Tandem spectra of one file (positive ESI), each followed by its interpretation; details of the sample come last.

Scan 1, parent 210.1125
strong (>30%): 210.112 [precursor] 96.044 [C5H6NO+ (C6H10O2 lost)]
medium (5-30%): 187.916 186.964 185.048 88.092 84.960 79.982 69.070 [C5H9+ (C6H7NO3 lost)]
Interpretation: Ion formula C11H16NO3+; adduct and structure open. Retention time: 67 s.
Chance of each structure for C11H15NO3 [M+H]+: 6-(4-oxo-1-pyridinyl)hexanoic acid, O=C(O)CCCCCn1ccc(=O)cc1, p=43%; 6-pyridin-3-yloxyhexanoic acid, O=C(O)CCCCCOc1cccnc1, p=9%; other, p=48%

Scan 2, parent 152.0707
strong (>30%): 152.071 [precursor] 124.076 [C7H10NO+ (CO lost)] 91.054 [C7H7+ (CH3NO2 lost)]
medium (5-30%): 135.030 134.060 [C8H8NO+ (H2O lost)] 125.060 [C7H9O2+ (HCN lost)] 117.070 111.968 111.044 [C6H7O2+ (C2H3N lost)] 110.060 [C6H8NO+ (C2H2O lost)] 109.076 96.081 [C6H10N+ (C2O2 lost)] 81.070 [C6H9+ (C2HNO2 lost)] 79.054 [C6H7+ (C2H3NO2 lost)] 70.942 56.965
weak (<5%): 111.081 109.065 [C7H9O+ (HNCO lost)] 107.049 [C7H7O+ (CH3NO lost)] 96.075
Interpretation: Ion formula C8H10NO2+; adduct and structure open. Retention time: 45 s.

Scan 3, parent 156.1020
strong (>30%): 156.102 [precursor] 139.076 [C8H11O2+ (NH3 lost)] 138.091 [C8H12NO+ (H2O lost)] 110.096 [C7H12N+ (CH2O2 lost)]
medium (5-30%): 138.055 120.081 [C8H10N+ (2 H2O lost)] 115.964 114.965 113.964 112.076 [C6H10NO+ (C2H4O lost)] 111.081 [C7H11O+ (CH3NO lost)] 110.071 110.060 [C6H8NO+ (C2H6O lost)] 97.065 [C6H9O+ (C2H5NO lost)] 96.081 [C6H10N+ (C2H4O2 lost)] 95.086 [C7H11+ (CH3NO2 lost)] 93.070 [C7H9+ (CH5NO2 lost)] 73.938 72.937 67.055 [C5H7+ (C3H7NO2 lost)] 56.965
weak (<5%): 82.065 [C5H8N+ (C3H6O2 lost)] 74.983 74.097 [C4H12N+ (C4H2O2 lost)]
Interpretation: Ion formula C8H14NO2+; adduct and structure open. Retention time: 48 s.

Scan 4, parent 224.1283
strong (>30%): 224.128 [precursor] 124.076 [C7H10NO+ (C5H8O2 lost)]
medium (5-30%): 206.080 178.086 [C10H12NO2+ (C2H6O lost)] 171.077 165.054 [C9H9O3+ (C3H9N lost)] 156.994 153.066 152.070 [C8H10NO2+ (C4H8O lost)] 101.060 [C5H9O2+ (C7H9NO lost)] 93.070 [C7H9+ (C5H9NO3 lost)] 91.867 70.065 [C4H8N+ (C8H10O3 lost)] 59.050 [C3H7O+ (C9H11NO2 lost)] 55.055 [C4H7+ (C8H11NO3 lost)]
weak (<5%): 66.086
Interpretation: Ion formula C12H18NO3+; adduct and structure open. Retention time: 44 s.

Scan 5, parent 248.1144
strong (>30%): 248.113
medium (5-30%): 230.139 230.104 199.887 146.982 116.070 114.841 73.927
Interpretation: Not annotated. Retention time: 44 s.

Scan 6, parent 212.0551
strong (>30%): 194.045 [C9H8NO4+ (H2O lost)] 166.050 [C8H8NO3+ (CH2O2 lost)]
medium (5-30%): 193.930 188.925 113.964 112.039 [C5H6NO2+ (C4H4O3 lost)] 100.075 92.050 [C6H6N+ (C3H4O5 lost)] 88.906 84.960 84.081 67.972
Interpretation: Ion C9H10NO5+, likely [M+H]+ of C9H9NO5; structure open. Retention time: 50 s.
Chance of each structure for C9H9NO5 [M+H]+: DIMBOA, COc1ccc2c(c1)OC(O)C(=O)N2O, p=35%; 4-(3,5-dihydroxy-2-pyridinyl)-4-oxobutanoic acid, O=C(O)CCC(=O)c1ncc(O)cc1O, p=4%; O=C(O)CNc1cc(C(=O)O)ccc1O (in silico), p=3%; other, p=58%

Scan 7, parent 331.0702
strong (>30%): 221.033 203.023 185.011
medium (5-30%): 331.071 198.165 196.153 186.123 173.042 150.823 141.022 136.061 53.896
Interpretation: Unassigned. Retention time: 43 s.

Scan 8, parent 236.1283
strong (>30%): 236.128 [precursor] 105.070 [C8H9+ (C5H9NO3 lost)]
medium (5-30%): 176.107 [C11H14NO+ (C2H4O2 lost)] 134.096 [C9H12N+ (C4H6O3 lost)] 106.073 101.060 [C5H9O2+ (C8H9NO lost)] 93.039 84.960 68.070 64.024
Interpretation: Ion formula C13H18NO3+; adduct and structure open. Retention time: 45 s.

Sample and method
Acquired on: Q Exactive
Method: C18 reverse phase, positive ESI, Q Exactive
Run type: pooled QC
Project: SD Zoo - Rhino fecal samples 2019
